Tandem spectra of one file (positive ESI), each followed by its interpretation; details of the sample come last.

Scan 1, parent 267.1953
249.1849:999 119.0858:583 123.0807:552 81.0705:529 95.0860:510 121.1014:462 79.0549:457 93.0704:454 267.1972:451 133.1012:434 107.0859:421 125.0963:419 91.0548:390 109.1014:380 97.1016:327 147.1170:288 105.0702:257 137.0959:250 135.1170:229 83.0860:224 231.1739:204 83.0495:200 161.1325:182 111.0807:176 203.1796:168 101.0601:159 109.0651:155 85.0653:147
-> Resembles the [M+H-2H2O]+ spectrum of FA 18:2;O3 (m/z 293.2111); the precursor differs by -C2H2. (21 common, 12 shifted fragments) Ion formula C16H27O3+. The scaffold is a hypothesis. tR 522 s.
Peak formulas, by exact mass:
- 267.1972 = C16H27O3+ precursor
- 249.1849 = C16H25O2+ (H2O lost)
- 203.1796 = C15H23+ (CH2O2 + H2O lost)
- 161.1325 = C12H17+ (C4H10O3 lost)
- 147.1170 = C11H15+ (C5H12O3 lost)
- 137.0959 = C9H13O+ (C7H14O2 lost)
- 135.1170 = C10H15+ (C6H12O3 lost)
- 133.1012 = C10H13+ (C6H14O3 lost)
- 125.0963 = C8H13O+ (C8H14O2 lost)
- 123.0807 = C8H11O+ (C8H16O2 lost)
- 121.1014 = C9H13+ (C7H14O3 lost)
- 119.0858 = C9H11+ (C7H16O3 lost)
- 111.0807 = C7H11O+ (C9H16O2 lost)
- 109.1014 = C8H13+ (C8H14O3 lost)
- 109.0651 = C7H9O+ (C9H18O2 lost)
- 107.0859 = C8H11+ (C8H16O3 lost)
- 105.0702 = C8H9+ (C8H18O3 lost)
- 97.1016 = C7H13+ (C9H14O3 lost)
- 95.0860 = C7H11+ (C9H16O3 lost)
- 93.0704 = C7H9+ (C9H18O3 lost)
- 91.0548 = C7H7+ (C9H20O3 lost)
- 83.0860 = C6H11+ (C10H16O3 lost)
- 83.0495 = C5H7O+ (C11H20O2 lost)
- 81.0705 = C6H9+ (C10H18O3 lost)
- 79.0549 = C6H7+ (C10H20O3 lost)

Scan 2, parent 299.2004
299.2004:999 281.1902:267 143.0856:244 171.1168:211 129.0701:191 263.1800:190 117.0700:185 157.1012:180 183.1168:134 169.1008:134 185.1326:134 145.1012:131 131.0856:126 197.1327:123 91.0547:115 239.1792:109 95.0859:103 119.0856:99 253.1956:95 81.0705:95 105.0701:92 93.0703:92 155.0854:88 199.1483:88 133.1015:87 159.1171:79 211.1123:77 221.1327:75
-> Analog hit: FA 20:5;O | [M+H-H2O]+ | delta -2.0157 | -H2. (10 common, 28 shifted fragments) That gives C20H27O2+. The formula is firmer than the structure. tR 529 s.
Peak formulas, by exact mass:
- 299.2004 = C20H27O2+ precursor
- 281.1902 = C20H25O+ (H2O lost)
- 263.1800 = C20H23+ (2 H2O lost)
- 239.1792 = C18H23+ (C2H4O2 lost)
- 221.1327 = C17H17+ (C3H10O2 lost)
- 211.1123 = C15H15O+ (C5H12O lost)
- 199.1483 = C15H19+ (C5H8O2 lost)
- 197.1327 = C15H17+ (C5H10O2 lost)
- 185.1326 = C14H17+ (C6H10O2 lost)
- 183.1168 = C14H15+ (C6H12O2 lost)
- 171.1168 = C13H15+ (C7H12O2 lost)
- 169.1008 = C13H13+ (C7H14O2 lost)
- 159.1171 = C12H15+ (C8H12O2 lost)
- 157.1012 = C12H13+ (C8H14O2 lost)
- 155.0854 = C12H11+ (C8H16O2 lost)
- 145.1012 = C11H13+ (C9H14O2 lost)
- 143.0856 = C11H11+ (C9H16O2 lost)
- 133.1015 = C10H13+ (C10H14O2 lost)
- 131.0856 = C10H11+ (C10H16O2 lost)
- 129.0701 = C10H9+ (C10H18O2 lost)
- 119.0856 = C9H11+ (C11H16O2 lost)
- 117.0700 = C9H9+ (C11H18O2 lost)
- 105.0701 = C8H9+ (C12H18O2 lost)
- 95.0859 = C7H11+
- 93.0703 = C7H9+
- 91.0547 = C7H7+
- 81.0705 = C6H9+

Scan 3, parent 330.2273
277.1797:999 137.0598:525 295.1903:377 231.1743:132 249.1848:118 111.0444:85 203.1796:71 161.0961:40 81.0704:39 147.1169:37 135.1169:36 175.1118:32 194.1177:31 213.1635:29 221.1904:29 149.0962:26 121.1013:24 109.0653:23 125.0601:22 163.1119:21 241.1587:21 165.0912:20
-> Likely formula C17H28O5 ([M+NH4]+, ion C17H32NO5+). tR 536 s.
Chance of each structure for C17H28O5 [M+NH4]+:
- 11-(2-hydroxy-3,4-dimethyl-5-oxofuran-2-yl)undecanoic acid, CC1=C(C)C(O)(CCCCCCCCCCC(=O)O)OC1=O, p=0.41
- O=C(O)CCCCCCCCCCCCC1=CC(=O)OC1O (in silico), p=0.03
- something else, p=0.56
Peak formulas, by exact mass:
- 295.1903 = C17H27O4+ (H2O + NH3 lost)
- 277.1797 = C17H25O3+ (2 H2O + NH3 lost)
- 249.1848 = C16H25O2+ (CH7NO3 lost)
- 231.1743 = C16H23O+ (CH9NO4 lost)
- 203.1796 = C15H23+ (C2H9NO5 lost)
- 137.0598 = C8H9O2+ (C9H23NO3 lost)
- 111.0444 = C6H7O2+

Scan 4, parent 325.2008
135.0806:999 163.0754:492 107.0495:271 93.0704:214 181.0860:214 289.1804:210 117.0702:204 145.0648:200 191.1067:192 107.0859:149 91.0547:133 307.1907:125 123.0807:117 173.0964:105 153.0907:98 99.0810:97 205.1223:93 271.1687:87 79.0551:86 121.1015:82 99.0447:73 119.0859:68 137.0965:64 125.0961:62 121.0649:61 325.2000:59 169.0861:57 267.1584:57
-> Composition C18H29O5+; not identified further. tR 533 s.
Peak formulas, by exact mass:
- 325.2000 = C18H29O5+ precursor
- 307.1907 = C18H27O4+ (H2O lost)
- 289.1804 = C18H25O3+ (2 H2O lost)
- 205.1223 = C13H17O2+ (C5H12O3 lost)
- 191.1067 = C12H15O2+ (C6H14O3 lost)
- 181.0860 = C10H13O3+ (C8H16O2 lost)
- 173.0964 = C12H13O+ (C6H16O4 lost)
- 169.0861 = C9H13O3+ (C9H16O2 lost)
- 163.0754 = C10H11O2+ (C8H18O3 lost)
- 153.0907 = C9H13O2+ (C9H16O3 lost)
- 145.0648 = C10H9O+ (C8H20O4 lost)
- 137.0965 = C9H13O+ (C9H16O4 lost)
- 135.0806 = C9H11O+ (C9H18O4 lost)
- 125.0961 = C8H13O+
- 123.0807 = C8H11O+
- 121.1015 = C9H13+
- 121.0649 = C8H9O+
- 119.0859 = C9H11+
- 117.0702 = C9H9+
- 107.0859 = C8H11+
- 107.0495 = C7H7O+
- 99.0810 = C6H11O+
- 99.0447 = C5H7O2+
- 93.0704 = C7H9+
- 91.0547 = C7H7+
- 79.0551 = C6H7+

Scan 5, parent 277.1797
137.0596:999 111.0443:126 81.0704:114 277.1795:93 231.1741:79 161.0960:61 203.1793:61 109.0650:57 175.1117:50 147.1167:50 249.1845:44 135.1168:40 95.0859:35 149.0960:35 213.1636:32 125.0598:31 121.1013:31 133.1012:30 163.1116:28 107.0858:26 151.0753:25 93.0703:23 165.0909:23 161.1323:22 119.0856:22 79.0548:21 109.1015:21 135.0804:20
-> Composition C17H25O3+; not identified further. tR 534 s.
Peak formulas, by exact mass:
- 277.1795 = C17H25O3+ precursor
- 231.1741 = C16H23O+ (CH2O2 lost)
- 203.1793 = C15H23+ (C2H2O3 lost)
- 175.1117 = C12H15O+ (C5H10O2 lost)
- 161.0960 = C11H13O+ (C6H12O2 lost)
- 147.1167 = C11H15+ (C6H10O3 lost)
- 137.0596 = C8H9O2+ (C9H16O lost)
- 111.0443 = C6H7O2+ (C11H18O lost)
- 109.0650 = C7H9O+ (C10H16O2 lost)
- 81.0704 = C6H9+ (C11H16O3 lost)

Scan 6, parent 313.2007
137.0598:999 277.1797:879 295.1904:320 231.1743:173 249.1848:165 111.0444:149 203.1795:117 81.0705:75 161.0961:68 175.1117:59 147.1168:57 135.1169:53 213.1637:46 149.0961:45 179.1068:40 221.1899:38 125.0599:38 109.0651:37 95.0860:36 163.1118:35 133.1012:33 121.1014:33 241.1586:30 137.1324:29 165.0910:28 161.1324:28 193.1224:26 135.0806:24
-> Composition C17H29O5+; not identified further. tR 535 s.
Peak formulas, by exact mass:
- 295.1904 = C17H27O4+ (H2O lost)
- 277.1797 = C17H25O3+ (2 H2O lost)
- 249.1848 = C16H25O2+ (CH2O2 + H2O lost)
- 231.1743 = C16H23O+ (CH6O4 lost)
- 213.1637 = C16H21+ (CH8O5 lost)
- 203.1795 = C15H23+ (C2H6O5 lost)
- 179.1068 = C11H15O2+ (C6H14O3 lost)
- 161.0961 = C11H13O+ (C6H16O4 lost)
- 149.0961 = C10H13O+ (C7H16O4 lost)
- 147.1168 = C11H15+ (C6H14O5 lost)
- 137.0598 = C8H9O2+ (C9H20O3 lost)
- 135.1169 = C10H15+ (C7H14O5 lost)
- 111.0444 = C6H7O2+
- 81.0705 = C6H9+

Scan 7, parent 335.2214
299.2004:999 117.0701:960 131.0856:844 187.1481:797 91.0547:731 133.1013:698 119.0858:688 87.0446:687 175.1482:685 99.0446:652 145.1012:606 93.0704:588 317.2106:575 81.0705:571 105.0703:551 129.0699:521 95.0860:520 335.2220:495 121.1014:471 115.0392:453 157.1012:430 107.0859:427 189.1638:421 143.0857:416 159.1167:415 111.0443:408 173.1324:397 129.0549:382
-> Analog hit: FA 20:4;O | [M+H-H2O]+ | delta +31.9898 | +O2. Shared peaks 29, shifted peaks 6. Ion formula C20H31O4+. Probably two more oxygens; the site is not known. The formula is firmer than the structure. tR 529 s.
Peak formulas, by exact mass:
- 335.2220 = C20H31O4+ precursor
- 299.2004 = C20H27O2+ (2 H2O lost)
- 189.1638 = C14H21+ (C6H10O4 lost)
- 187.1481 = C14H19+ (C6H12O4 lost)
- 175.1482 = C13H19+ (C7H12O4 lost)
- 173.1324 = C13H17+ (C7H14O4 lost)
- 159.1167 = C12H15+ (C8H16O4 lost)
- 157.1012 = C12H13+ (C8H18O4 lost)
- 145.1012 = C11H13+ (C9H18O4 lost)
- 143.0857 = C11H11+ (C9H20O4 lost)
- 133.1013 = C10H13+
- 131.0856 = C10H11+
- 129.0699 = C10H9+
- 121.1014 = C9H13+
- 119.0858 = C9H11+
- 117.0701 = C9H9+
- 111.0443 = C6H7O2+
- 107.0859 = C8H11+
- 105.0703 = C8H9+
- 99.0446 = C5H7O2+
- 95.0860 = C7H11+
- 93.0704 = C7H9+
- 91.0547 = C7H7+
- 87.0446 = C4H7O2+
- 81.0705 = C6H9+

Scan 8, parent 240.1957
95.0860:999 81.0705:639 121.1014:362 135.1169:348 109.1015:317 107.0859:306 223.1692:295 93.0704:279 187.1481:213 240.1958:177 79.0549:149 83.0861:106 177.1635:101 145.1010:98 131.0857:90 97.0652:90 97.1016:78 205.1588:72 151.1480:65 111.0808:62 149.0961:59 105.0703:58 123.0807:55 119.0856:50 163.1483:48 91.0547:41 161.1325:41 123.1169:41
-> Composition C14H26NO2+; not identified further. tR 540 s.
Peak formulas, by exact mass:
- 240.1958 = C14H26NO2+ precursor
- 223.1692 = C14H23O2+ (NH3 lost)
- 205.1588 = C14H21O+ (H2O + NH3 lost)
- 187.1481 = C14H19+ (2 H2O + NH3 lost)
- 177.1635 = C13H21+ (CH5NO2 lost)
- 163.1483 = C12H19+ (C2H7NO2 lost)
- 161.1325 = C12H17+ (C2H9NO2 lost)
- 151.1480 = C11H19+ (C3H7NO2 lost)
- 145.1010 = C11H13+ (C3H13NO2 lost)
- 135.1169 = C10H15+ (C4H11NO2 lost)
- 131.0857 = C10H11+ (C4H15NO2 lost)
- 123.1169 = C9H15+ (C5H11NO2 lost)
- 123.0807 = C8H11O+ (C6H15NO lost)
- 121.1014 = C9H13+ (C5H13NO2 lost)
- 119.0856 = C9H11+ (C5H15NO2 lost)
- 111.0808 = C7H11O+ (C7H15NO lost)
- 109.1015 = C8H13+ (C6H13NO2 lost)
- 107.0859 = C8H11+ (C6H15NO2 lost)
- 105.0703 = C8H9+ (C6H17NO2 lost)
- 97.1016 = C7H13+ (C7H13NO2 lost)
- 97.0652 = C6H9O+ (C8H17NO lost)
- 95.0860 = C7H11+ (C7H15NO2 lost)
- 93.0704 = C7H9+ (C7H17NO2 lost)
- 91.0547 = C7H7+ (C7H19NO2 lost)
- 83.0861 = C6H11+ (C8H15NO2 lost)
- 81.0705 = C6H9+ (C8H17NO2 lost)
- 79.0549 = C6H7+ (C8H19NO2 lost)

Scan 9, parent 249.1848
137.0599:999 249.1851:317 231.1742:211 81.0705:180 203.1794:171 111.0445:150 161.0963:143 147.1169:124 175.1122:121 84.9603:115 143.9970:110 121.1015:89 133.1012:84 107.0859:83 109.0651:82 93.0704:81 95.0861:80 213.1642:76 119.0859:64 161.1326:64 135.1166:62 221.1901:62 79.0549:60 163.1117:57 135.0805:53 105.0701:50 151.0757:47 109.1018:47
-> Composition C16H25O2+; not identified further. Possibly an in-source product of scan 6. tR 535 s.
Peak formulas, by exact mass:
- 249.1851 = C16H25O2+ precursor
- 231.1742 = C16H23O+ (H2O lost)
- 221.1901 = C15H25O+ (CO lost)
- 213.1642 = C16H21+ (2 H2O lost)
- 203.1794 = C15H23+ (CH2O2 lost)
- 175.1122 = C12H15O+ (C4H10O lost)
- 163.1117 = C11H15O+ (C5H10O lost)
- 161.1326 = C12H17+ (C4H8O2 lost)
- 161.0963 = C11H13O+ (C5H12O lost)
- 151.0757 = C9H11O2+ (C7H14 lost)
- 147.1169 = C11H15+ (C5H10O2 lost)
- 137.0599 = C8H9O2+ (C8H16 lost)
- 135.1166 = C10H15+ (C6H10O2 lost)
- 135.0805 = C9H11O+ (C7H14O lost)
- 133.1012 = C10H13+ (C6H12O2 lost)
- 121.1015 = C9H13+ (C7H12O2 lost)
- 119.0859 = C9H11+ (C7H14O2 lost)
- 111.0445 = C6H7O2+ (C10H18 lost)
- 109.1018 = C8H13+ (C8H12O2 lost)
- 109.0651 = C7H9O+ (C9H16O lost)
- 107.0859 = C8H11+ (C8H14O2 lost)
- 105.0701 = C8H9+ (C8H16O2 lost)
- 95.0861 = C7H11+ (C9H14O2 lost)
- 93.0704 = C7H9+ (C9H16O2 lost)
- 81.0705 = C6H9+ (C10H16O2 lost)
- 79.0549 = C6H7+ (C10H18O2 lost)

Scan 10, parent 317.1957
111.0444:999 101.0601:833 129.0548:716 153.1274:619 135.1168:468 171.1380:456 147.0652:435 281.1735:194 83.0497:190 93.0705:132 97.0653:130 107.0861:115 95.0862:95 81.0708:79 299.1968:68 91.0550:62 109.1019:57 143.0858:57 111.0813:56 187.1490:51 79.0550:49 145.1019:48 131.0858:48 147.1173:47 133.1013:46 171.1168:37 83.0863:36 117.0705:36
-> Likely formula C16H28O6 ([M+H]+, ion C16H29O6+). tR 514 s.
Peak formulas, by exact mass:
- 187.1490 = C14H19+ (C2H10O6 lost)
- 171.1380 = C10H19O2+ (C6H10O4 lost)
- 153.1274 = C10H17O+ (C6H12O5 lost)
- 147.1173 = C11H15+ (C5H14O6 lost)
- 147.0652 = C6H11O4+ (C10H18O2 lost)
- 145.1019 = C11H13+ (C5H16O6 lost)
- 143.0858 = C11H11+ (C5H18O6 lost)
- 135.1168 = C10H15+ (C6H14O6 lost)
- 133.1013 = C10H13+ (C6H16O6 lost)
- 131.0858 = C10H11+ (C6H18O6 lost)
- 129.0548 = C6H9O3+ (C10H20O3 lost)
- 111.0813 = C7H11O+
- 111.0444 = C6H7O2+
- 109.1019 = C8H13+
- 107.0861 = C8H11+
- 101.0601 = C5H9O2+
- 97.0653 = C6H9O+
- 95.0862 = C7H11+
- 93.0705 = C7H9+
- 91.0550 = C7H7+
- 83.0497 = C5H7O+
- 81.0708 = C6H9+
- 79.0550 = C6H7+

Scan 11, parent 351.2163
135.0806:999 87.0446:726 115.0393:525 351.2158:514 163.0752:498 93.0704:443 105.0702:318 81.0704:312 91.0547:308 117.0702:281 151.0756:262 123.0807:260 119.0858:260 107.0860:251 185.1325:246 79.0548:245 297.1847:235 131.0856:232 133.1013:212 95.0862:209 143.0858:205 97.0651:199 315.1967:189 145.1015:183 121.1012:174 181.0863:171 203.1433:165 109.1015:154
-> Composition C20H31O5+; not identified further. tR 511 s.
Peak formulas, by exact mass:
- 351.2158 = C20H31O5+ precursor
- 315.1967 = C20H27O3+ (2 H2O lost)
- 203.1433 = C14H19O+ (C6H12O4 lost)
- 185.1325 = C14H17+ (C6H14O5 lost)
- 181.0863 = C10H13O3+ (C10H18O2 lost)
- 163.0752 = C10H11O2+ (C10H20O3 lost)
- 151.0756 = C9H11O2+
- 145.1015 = C11H13+
- 143.0858 = C11H11+
- 135.0806 = C9H11O+
- 133.1013 = C10H13+
- 131.0856 = C10H11+
- 123.0807 = C8H11O+
- 121.1012 = C9H13+
- 119.0858 = C9H11+
- 117.0702 = C9H9+
- 115.0393 = C5H7O3+
- 109.1015 = C8H13+
- 107.0860 = C8H11+
- 105.0702 = C8H9+
- 97.0651 = C6H9O+
- 95.0862 = C7H11+
- 93.0704 = C7H9+
- 91.0547 = C7H7+
- 87.0446 = C4H7O2+
- 81.0704 = C6H9+
- 79.0548 = C6H7+

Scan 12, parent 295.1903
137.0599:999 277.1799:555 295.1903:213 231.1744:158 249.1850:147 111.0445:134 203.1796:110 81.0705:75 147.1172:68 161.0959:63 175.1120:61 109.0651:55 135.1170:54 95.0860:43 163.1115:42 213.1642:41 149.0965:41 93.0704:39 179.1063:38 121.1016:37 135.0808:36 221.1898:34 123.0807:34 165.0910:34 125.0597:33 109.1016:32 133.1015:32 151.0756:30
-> Composition C17H27O4+; not identified further. tR 539 s.
Peak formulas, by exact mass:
- 295.1903 = C17H27O4+ precursor
- 277.1799 = C17H25O3+ (H2O lost)
- 249.1850 = C16H25O2+ (CH2O2 lost)
- 231.1744 = C16H23O+ (CH2O2 + H2O lost)
- 213.1642 = C16H21+ (CH6O4 lost)
- 203.1796 = C15H23+ (C2H4O4 lost)
- 175.1120 = C12H15O+ (C5H12O3 lost)
- 163.1115 = C11H15O+ (C6H12O3 lost)
- 161.0959 = C11H13O+ (C6H14O3 lost)
- 149.0965 = C10H13O+ (C7H14O3 lost)
- 147.1172 = C11H15+ (C6H12O4 lost)
- 137.0599 = C8H9O2+ (C9H18O2 lost)
- 135.1170 = C10H15+ (C7H12O4 lost)
- 111.0445 = C6H7O2+ (C11H20O2 lost)
- 109.0651 = C7H9O+ (C10H18O3 lost)
- 95.0860 = C7H11+
- 81.0705 = C6H9+

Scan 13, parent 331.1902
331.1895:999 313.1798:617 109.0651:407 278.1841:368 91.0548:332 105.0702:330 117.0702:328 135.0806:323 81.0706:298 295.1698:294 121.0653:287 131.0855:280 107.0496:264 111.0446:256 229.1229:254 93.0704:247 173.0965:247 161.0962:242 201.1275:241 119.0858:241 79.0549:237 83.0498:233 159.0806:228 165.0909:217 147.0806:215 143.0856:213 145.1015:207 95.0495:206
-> Composition C20H27O4+; not identified further. tR 538 s.
Peak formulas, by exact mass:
- 331.1895 = C20H27O4+ precursor
- 313.1798 = C20H25O3+ (H2O lost)
- 295.1698 = C20H23O2+ (2 H2O lost)
- 229.1229 = C15H17O2+ (C5H10O2 lost)
- 201.1275 = C14H17O+ (C6H10O3 lost)
- 173.0965 = C12H13O+ (C8H14O3 lost)
- 165.0909 = C10H13O2+ (C10H14O2 lost)
- 161.0962 = C11H13O+ (C9H14O3 lost)
- 159.0806 = C11H11O+ (C9H16O3 lost)
- 147.0806 = C10H11O+ (C10H16O3 lost)
- 145.1015 = C11H13+ (C9H14O4 lost)
- 143.0856 = C11H11+ (C9H16O4 lost)
- 135.0806 = C9H11O+ (C11H16O3 lost)
- 131.0855 = C10H11+
- 121.0653 = C8H9O+
- 119.0858 = C9H11+
- 117.0702 = C9H9+
- 111.0446 = C6H7O2+
- 109.0651 = C7H9O+
- 107.0496 = C7H7O+
- 105.0702 = C8H9+
- 95.0495 = C6H7O+
- 93.0704 = C7H9+
- 91.0548 = C7H7+
- 83.0498 = C5H7O+
- 81.0706 = C6H9+
- 79.0549 = C6H7+

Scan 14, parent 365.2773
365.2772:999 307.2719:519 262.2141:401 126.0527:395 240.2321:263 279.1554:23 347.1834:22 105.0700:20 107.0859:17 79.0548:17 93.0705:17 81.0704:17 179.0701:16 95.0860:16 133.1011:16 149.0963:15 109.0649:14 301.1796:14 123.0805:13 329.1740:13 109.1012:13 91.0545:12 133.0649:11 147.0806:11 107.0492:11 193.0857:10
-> Lauramidopropyl betaine, CCCCCCCCCCCC(=O)NCCC[N+](C)(C)CC(=O)[O-] or a close isomer (C19H38N2O3, [M+Na]+). tR 515 s.
Chance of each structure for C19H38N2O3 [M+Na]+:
- Lauramidopropyl betaine, CCCCCCCCCCCC(=O)NCCC[N+](C)(C)CC(=O)[O-], p=0.91
- something else, p=0.09
Peak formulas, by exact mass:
- 365.2772 = C19H38N2NaO3+ precursor
- 307.2719 = C17H36N2NaO+ (C2H2O2 lost)
- 262.2141 = C15H29NNaO+ (C4H9NO2 lost)
- 240.2321 = C15H30NO+ (C4H8NNaO2 lost)
- 126.0527 = C4H9NNaO2+

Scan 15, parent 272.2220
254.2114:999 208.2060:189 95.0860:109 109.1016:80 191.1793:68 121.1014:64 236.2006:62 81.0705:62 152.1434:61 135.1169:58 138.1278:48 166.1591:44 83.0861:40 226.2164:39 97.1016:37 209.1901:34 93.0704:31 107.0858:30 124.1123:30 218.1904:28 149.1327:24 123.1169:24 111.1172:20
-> Likely formula C15H29NO3 ([M+H]+, ion C15H30NO3+). tR 532 s.
Chance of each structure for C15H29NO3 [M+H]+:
- 15-amino-15-oxopentadecanoic acid, NC(=O)CCCCCCCCCCCCCC(=O)O (in silico), p=0.16
- something else, p=0.84
Peak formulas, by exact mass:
- 254.2114 = C15H28NO2+ (H2O lost)
- 236.2006 = C15H26NO+ (2 H2O lost)
- 208.2060 = C14H26N+ (CH2O2 + H2O lost)
- 191.1793 = C14H23+ (CH7NO3 lost)
- 166.1591 = C11H20N+ (C4H10O3 lost)
- 152.1434 = C10H18N+ (C5H12O3 lost)
- 138.1278 = C9H16N+ (C6H14O3 lost)
- 135.1169 = C10H15+ (C5H15NO3 lost)
- 121.1014 = C9H13+ (C6H17NO3 lost)
- 109.1016 = C8H13+ (C7H17NO3 lost)
- 95.0860 = C7H11+ (C8H19NO3 lost)
- 81.0705 = C6H9+ (C9H21NO3 lost)

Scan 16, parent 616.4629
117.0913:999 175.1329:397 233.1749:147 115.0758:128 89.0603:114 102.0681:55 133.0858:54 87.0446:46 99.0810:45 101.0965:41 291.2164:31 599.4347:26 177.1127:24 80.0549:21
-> PPG (10), CC(O)COC(C)COC(C)COC(C)COC(C)COC(C)COC(C)COC(C)COC(C)COC(C)CO or a close isomer (C30H62O11, [M+NH4]+). tR 541 s.
Chance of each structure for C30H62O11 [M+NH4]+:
- PPG (10), CC(O)COC(C)COC(C)COC(C)COC(C)COC(C)COC(C)COC(C)COC(C)COC(C)CO, p=0.47
- CC(O)COC(C)COC(C)COC(C)COC(C)COCC(C)OCC(C)OCC(C)OCC(C)OCC(C)O, p=0.10
- something else, p=0.43
Peak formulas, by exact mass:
- 233.1749 = C12H25O4+
- 175.1329 = C9H19O3+
- 133.0858 = C6H13O3+
- 117.0913 = C6H13O2+
- 115.0758 = C6H11O2+
- 101.0965 = C6H13O+
- 99.0810 = C6H11O+
- 89.0603 = C4H9O2+
- 87.0446 = C4H7O2+

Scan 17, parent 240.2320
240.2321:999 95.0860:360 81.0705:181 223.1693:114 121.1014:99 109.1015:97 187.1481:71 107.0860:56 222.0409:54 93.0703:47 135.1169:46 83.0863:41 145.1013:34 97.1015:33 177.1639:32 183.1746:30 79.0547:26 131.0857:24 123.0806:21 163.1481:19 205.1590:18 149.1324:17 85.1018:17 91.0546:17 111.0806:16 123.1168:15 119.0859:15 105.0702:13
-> Composition C15H30NO+; not identified further. tR 514 s.
Peak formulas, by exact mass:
- 240.2321 = C15H30NO+ precursor
- 183.1746 = C12H23O+ (C3H7N lost)
- 177.1639 = C13H21+ (C2H9NO lost)
- 163.1481 = C12H19+ (C3H11NO lost)
- 123.1168 = C9H15+ (C6H15NO lost)
- 123.0806 = C8H11O+ (C7H19N lost)
- 121.1014 = C9H13+ (C6H17NO lost)
- 119.0859 = C9H11+ (C6H19NO lost)
- 111.0806 = C7H11O+ (C8H19N lost)
- 109.1015 = C8H13+ (C7H17NO lost)
- 107.0860 = C8H11+ (C7H19NO lost)
- 97.1015 = C7H13+ (C8H17NO lost)
- 95.0860 = C7H11+ (C8H19NO lost)
- 93.0703 = C7H9+ (C8H21NO lost)
- 91.0546 = C7H7+ (C8H23NO lost)
- 85.1018 = C6H13+ (C9H17NO lost)
- 83.0863 = C6H11+ (C9H19NO lost)
- 81.0705 = C6H9+ (C9H21NO lost)
- 79.0547 = C6H7+ (C9H23NO lost)

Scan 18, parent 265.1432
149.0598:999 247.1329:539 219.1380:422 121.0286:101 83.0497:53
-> Composition C15H21O4+; not identified further. tR 519 s.
Peak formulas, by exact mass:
- 247.1329 = C15H19O3+ (H2O lost)
- 219.1380 = C14H19O2+ (CH2O2 lost)
- 149.0598 = C9H9O2+ (C6H12O2 lost)
- 121.0286 = C7H5O2+ (C8H16O2 lost)
- 83.0497 = C5H7O+ (C10H14O3 lost)

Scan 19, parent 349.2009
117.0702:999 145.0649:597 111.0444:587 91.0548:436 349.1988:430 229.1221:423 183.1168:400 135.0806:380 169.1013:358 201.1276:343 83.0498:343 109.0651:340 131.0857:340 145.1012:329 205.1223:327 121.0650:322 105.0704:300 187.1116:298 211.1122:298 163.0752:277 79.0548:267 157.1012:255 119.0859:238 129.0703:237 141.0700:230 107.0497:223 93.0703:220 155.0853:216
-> Composition C20H29O5+; not identified further. tR 541 s.
Peak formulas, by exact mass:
- 349.1988 = C20H29O5+ precursor
- 229.1221 = C15H17O2+ (C5H12O3 lost)
- 205.1223 = C13H17O2+ (C7H12O3 lost)
- 201.1276 = C14H17O+ (C6H12O4 lost)
- 187.1116 = C13H15O+ (C7H14O4 lost)
- 183.1168 = C14H15+ (C6H14O5 lost)
- 169.1013 = C13H13+ (C7H16O5 lost)
- 163.0752 = C10H11O2+ (C10H18O3 lost)
- 157.1012 = C12H13+ (C8H16O5 lost)
- 155.0853 = C12H11+ (C8H18O5 lost)
- 145.1012 = C11H13+
- 145.0649 = C10H9O+
- 141.0700 = C11H9+
- 135.0806 = C9H11O+
- 131.0857 = C10H11+
- 129.0703 = C10H9+
- 121.0650 = C8H9O+
- 119.0859 = C9H11+
- 117.0702 = C9H9+
- 111.0444 = C6H7O2+
- 109.0651 = C7H9O+
- 107.0497 = C7H7O+
- 105.0704 = C8H9+
- 93.0703 = C7H9+
- 91.0548 = C7H7+
- 83.0498 = C5H7O+
- 79.0548 = C6H7+

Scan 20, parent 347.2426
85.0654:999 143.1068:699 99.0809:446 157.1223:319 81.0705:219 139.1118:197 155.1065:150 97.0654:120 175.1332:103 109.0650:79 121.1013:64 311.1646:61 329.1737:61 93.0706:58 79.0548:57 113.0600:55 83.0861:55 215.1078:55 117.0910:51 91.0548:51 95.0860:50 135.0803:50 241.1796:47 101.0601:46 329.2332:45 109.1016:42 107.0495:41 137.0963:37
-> Likely formula C18H34O6 ([M+H]+, ion C18H35O6+). tR 529 s.
Peak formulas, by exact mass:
- 329.2332 = C18H33O5+ (H2O lost)
- 241.1796 = C14H25O3+ (C4H10O3 lost)
- 175.1332 = C9H19O3+ (C9H16O3 lost)
- 157.1223 = C9H17O2+ (C9H18O4 lost)
- 155.1065 = C9H15O2+ (C9H20O4 lost)
- 143.1068 = C8H15O2+
- 139.1118 = C9H15O+
- 135.0803 = C9H11O+
- 121.1013 = C9H13+
- 117.0910 = C6H13O2+
- 113.0600 = C6H9O2+
- 109.1016 = C8H13+
- 109.0650 = C7H9O+
- 107.0495 = C7H7O+
- 101.0601 = C5H9O2+
- 99.0809 = C6H11O+
- 97.0654 = C6H9O+
- 95.0860 = C7H11+
- 93.0706 = C7H9+
- 91.0548 = C7H7+
- 85.0654 = C5H9O+
- 83.0861 = C6H11+
- 81.0705 = C6H9+
- 79.0548 = C6H7+

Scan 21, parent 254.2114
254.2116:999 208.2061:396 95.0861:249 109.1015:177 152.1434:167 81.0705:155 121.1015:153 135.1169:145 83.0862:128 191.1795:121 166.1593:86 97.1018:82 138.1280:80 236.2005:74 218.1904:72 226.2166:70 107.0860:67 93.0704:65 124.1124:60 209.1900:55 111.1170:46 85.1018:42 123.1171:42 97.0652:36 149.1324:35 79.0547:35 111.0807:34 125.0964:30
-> Composition C15H28NO2+; not identified further. tR 532 s.
Peak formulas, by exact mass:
- 254.2116 = C15H28NO2+ precursor
- 226.2166 = C14H28NO+ (CO lost)
- 218.1904 = C15H24N+ (2 H2O lost)
- 209.1900 = C14H25O+ (CH3NO lost)
- 208.2061 = C14H26N+ (CH2O2 lost)
- 191.1795 = C14H23+ (CH5NO2 lost)
- 166.1593 = C11H20N+ (C4H8O2 lost)
- 152.1434 = C10H18N+ (C5H10O2 lost)
- 149.1324 = C11H17+ (C4H11NO2 lost)
- 138.1280 = C9H16N+ (C6H12O2 lost)
- 135.1169 = C10H15+ (C5H13NO2 lost)
- 125.0964 = C8H13O+ (C7H15NO lost)
- 124.1124 = C8H14N+ (C7H14O2 lost)
- 123.1171 = C9H15+ (C6H13NO2 lost)
- 121.1015 = C9H13+ (C6H15NO2 lost)
- 111.1170 = C8H15+ (C7H13NO2 lost)
- 111.0807 = C7H11O+ (C8H17NO lost)
- 109.1015 = C8H13+ (C7H15NO2 lost)
- 107.0860 = C8H11+ (C7H17NO2 lost)
- 97.1018 = C7H13+ (C8H15NO2 lost)
- 97.0652 = C6H9O+ (C9H19NO lost)
- 95.0861 = C7H11+ (C8H17NO2 lost)
- 93.0704 = C7H9+ (C8H19NO2 lost)
- 85.1018 = C6H13+ (C9H15NO2 lost)
- 83.0862 = C6H11+ (C9H17NO2 lost)
- 81.0705 = C6H9+ (C9H19NO2 lost)
- 79.0547 = C6H7+ (C9H21NO2 lost)

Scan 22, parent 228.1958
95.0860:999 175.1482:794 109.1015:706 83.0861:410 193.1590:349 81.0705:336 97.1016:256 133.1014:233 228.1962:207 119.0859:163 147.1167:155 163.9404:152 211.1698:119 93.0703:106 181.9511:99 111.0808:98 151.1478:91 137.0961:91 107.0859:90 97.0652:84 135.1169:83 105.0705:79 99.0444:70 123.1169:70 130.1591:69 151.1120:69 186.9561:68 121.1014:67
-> Composition C13H26NO2+; not identified further. Class: Fatty Acyls. tR 524 s.
Peak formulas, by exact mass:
- 228.1962 = C13H26NO2+ precursor
- 211.1698 = C13H23O2+ (NH3 lost)
- 193.1590 = C13H21O+ (H2O + NH3 lost)
- 175.1482 = C13H19+ (2 H2O + NH3 lost)
- 151.1478 = C11H19+ (C2H7NO2 lost)
- 151.1120 = C10H15O+ (C3H11NO lost)
- 147.1167 = C11H15+ (C2H11NO2 lost)
- 135.1169 = C10H15+ (C3H11NO2 lost)
- 133.1014 = C10H13+ (C3H13NO2 lost)
- 130.1591 = C8H20N+ (C5H6O2 lost)
- 123.1169 = C9H15+ (C4H11NO2 lost)
- 121.1014 = C9H13+ (C4H13NO2 lost)
- 119.0859 = C9H11+ (C4H15NO2 lost)
- 111.0808 = C7H11O+ (C6H15NO lost)
- 109.1015 = C8H13+ (C5H13NO2 lost)
- 107.0859 = C8H11+ (C5H15NO2 lost)
- 105.0705 = C8H9+ (C5H17NO2 lost)
- 99.0444 = C5H7O2+ (C8H19N lost)
- 97.1016 = C7H13+ (C6H13NO2 lost)
- 97.0652 = C6H9O+ (C7H17NO lost)
- 95.0860 = C7H11+ (C6H15NO2 lost)
- 93.0703 = C7H9+ (C6H17NO2 lost)
- 83.0861 = C6H11+ (C7H15NO2 lost)
- 81.0705 = C6H9+ (C7H17NO2 lost)

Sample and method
Sample origin: Pseudo-nitzschia antarctica
Instrument: Q Exactive
Study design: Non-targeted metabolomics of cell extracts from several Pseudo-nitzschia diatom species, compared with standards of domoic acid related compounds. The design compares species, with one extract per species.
This injection: extract: 20% methanol; material: cell extract; method: Q Exactive, positive mode, top5 DDA
Project: Pseudonitzschia Cell Extracts 191228
Repository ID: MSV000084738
